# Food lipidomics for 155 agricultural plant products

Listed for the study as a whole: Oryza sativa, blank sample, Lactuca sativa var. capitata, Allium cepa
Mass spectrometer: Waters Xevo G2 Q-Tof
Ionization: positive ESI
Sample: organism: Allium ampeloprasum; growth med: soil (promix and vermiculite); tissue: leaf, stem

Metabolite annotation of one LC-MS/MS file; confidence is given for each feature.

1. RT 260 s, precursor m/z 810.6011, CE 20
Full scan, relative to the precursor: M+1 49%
{"productMz": [184.074, 185.078, 810.605], "height": [100, 6, 25], "ion": ["C5H15NO4P+", "", "C46H85NO8P+ (precursor)"]}
ID: C46H85NO8P+; most likely C46H84NO8P as [M+H]+. No structure assigned. Class: Glycerophospholipids. (p = 0.94)

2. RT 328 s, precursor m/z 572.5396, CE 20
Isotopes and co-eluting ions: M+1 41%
{"productMz": [121.065, 122.068, 138.092, 139.092, 139.098, 572.538], "height": [100, 8, 43, 2, 2, 61], "ion": ["C8H9O+", "", "C8H12NO+", "", "", "C38H70NO2+ (precursor)"]}
ID: Ion formula C38H70NO2+; adduct and structure open. Class: Phenols. (p = 1.00)

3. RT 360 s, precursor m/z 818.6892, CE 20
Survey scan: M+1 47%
{"productMz": [109.106, 121.104, 125.132, 127.041, 133.105, 135.118, 147.109, 147.117, 148.119, 149.122, 149.131, 161.131, 161.139, 165.161, 166.169, 175.145, 189.168, 201.159, 215.181, 239.231, 240.234, 243.210, 247.243, 255.206, 257.228, 261.258, 273.260, 301.290, 383.279, 383.366, 384.266, 384.364, 384.377, 385.368, 401.294, 402.285], "height": [3, 3, 1, 6, 2, 6, 3, 5, 2, 2, 2, 3, 3, 2, 1, 3, 3, 2, 3, 2, 2, 5, 2, 1, 3, 1, 3, 1, 2, 100, 2, 26, 14, 5, 8, 2], "ion": ["", "", "", "", "", "", "", "C11H15+", "", "", "", "", "", "", "", "", "", "", "", "", "", "C18H27+", "", "", "", "", "", "", "", "C28H47+", "", "C27H46N+", "C28H48+•", "", "", ""]}
ID: Ion formula C50H92NO7+; adduct and structure open. Class: Steroids and steroid derivatives. (p = 0.98)

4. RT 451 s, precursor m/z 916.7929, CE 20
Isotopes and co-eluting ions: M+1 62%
{"productMz": [109.101, 111.117, 121.102, 125.130, 127.038, 135.115, 145.044, 147.113, 161.135, 163.148, 175.146, 189.161, 191.173, 201.150, 208.187, 215.171, 217.194, 247.237, 248.249, 257.227, 261.249, 275.279, 287.287, 301.283, 316.323, 323.319, 341.323, 397.382, 398.387, 399.372, 399.392, 467.383, 485.360, 485.389, 486.383], "height": [3, 1, 3, 2, 1, 1, 1, 4, 6, 1, 1, 1, 2, 1, 3, 4, 1, 2, 3, 2, 1, 2, 1, 1, 1, 1, 2, 100, 32, 2, 3, 3, 3, 5, 2], "ion": ["", "", "", "", "", "", "", "", "", "", "", "", "", "", "", "", "", "", "", "", "", "", "", "", "", "", "", "C29H49+", "", "", "", "", "", "", ""]}
ID: [M+NH4]+ of C57H102O7; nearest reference CCCCCCCCCCCCCCCCCCCCCC(=O)OCC1OC(OC2CCC3(C)C(=CCC4C3CCC3(C)C(C(C)CCC(CC)C(C)C)CCC43)C2)C(O)C(O)C1O, or a close isomer. Chain, branch and double-bond positions are not determined.

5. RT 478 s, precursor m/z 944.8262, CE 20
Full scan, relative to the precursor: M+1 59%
{"productMz": [109.103, 119.086, 135.119, 147.113, 149.135, 151.149, 161.133, 163.144, 175.145, 175.156, 203.181, 207.218, 217.185, 233.238, 243.211, 244.205, 257.226, 261.261, 275.275, 287.274, 299.277, 301.300, 315.293, 315.311, 316.318, 390.219, 397.383, 398.385, 399.386, 402.944, 495.390, 495.416, 513.401, 513.428, 514.430, 909.797], "height": [3, 2, 4, 10, 5, 2, 5, 2, 1, 3, 2, 1, 3, 1, 3, 2, 3, 4, 2, 3, 2, 2, 1, 2, 2, 1, 100, 32, 3, 1, 2, 1, 6, 4, 1, 2], "ion": ["", "", "", "", "", "", "C12H17+", "", "", "", "", "", "", "", "C18H27+", "", "", "", "C20H35+", "", "", "", "", "", "", "", "C29H49+", "", "", "", "", "", "", "", "", ""]}
ID: [M+NH4]+ of C59H106O7; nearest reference C1CC2(C)C(=CCC3C2CCC2(C)C(C(C)CCC(CC)C(C)C)CCC32)CC1OC1OC(COC(=O)CCCCCCCCCCCCCCCCCCCCCCC)C(O)C(O)C1O, or a close isomer. Chain, branch and double-bond positions are not determined.
